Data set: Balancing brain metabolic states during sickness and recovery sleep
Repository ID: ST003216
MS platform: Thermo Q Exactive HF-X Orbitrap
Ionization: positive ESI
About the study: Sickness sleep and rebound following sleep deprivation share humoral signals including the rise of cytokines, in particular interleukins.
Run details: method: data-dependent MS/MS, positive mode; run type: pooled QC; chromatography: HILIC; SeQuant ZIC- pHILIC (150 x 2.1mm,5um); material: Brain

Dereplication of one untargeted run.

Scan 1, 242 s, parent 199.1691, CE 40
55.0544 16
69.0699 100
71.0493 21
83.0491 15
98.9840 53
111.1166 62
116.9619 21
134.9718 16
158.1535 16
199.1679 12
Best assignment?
Ion formula C12H23O2+; adduct and structure open. Estimated probability 1.00.

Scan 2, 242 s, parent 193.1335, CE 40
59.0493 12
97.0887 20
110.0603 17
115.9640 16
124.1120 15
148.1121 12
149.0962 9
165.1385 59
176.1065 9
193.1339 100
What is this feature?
Peaks explained: 165.1385 C10H17N2+, 124.1120 C8H14N+, 110.0603 C6H8NO+, 59.0493 C3H7O+. Ion formula C11H17N2O+; adduct and structure open. Estimated probability 0.94.

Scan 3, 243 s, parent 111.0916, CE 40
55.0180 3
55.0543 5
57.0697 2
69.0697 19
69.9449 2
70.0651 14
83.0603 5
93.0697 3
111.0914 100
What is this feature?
Ion formula C6H11N2+; adduct and structure open. Estimated probability 1.00.

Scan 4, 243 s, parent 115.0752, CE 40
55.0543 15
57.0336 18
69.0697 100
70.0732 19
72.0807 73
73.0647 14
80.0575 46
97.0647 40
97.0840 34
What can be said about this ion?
C6H11O2+; most likely C6H10O2 as [M+H]+. No structure assigned. Estimated probability 0.98.
Candidates for C6H10O2 [M+H]+, with the chance of each: Caprolactone, O=C1CCCCCO1 (0.26); Hexane-2,5-dione, CC(=O)CCC(C)=O (0.04); Gamma-Caprolactone, CCC1CCC(=O)O1 (0.04); 3,4-hexanedione, CCC(=O)C(=O)CC (0.04); not listed (0.62)

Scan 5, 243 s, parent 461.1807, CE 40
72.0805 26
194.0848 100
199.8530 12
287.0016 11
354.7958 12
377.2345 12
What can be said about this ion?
Unassigned.
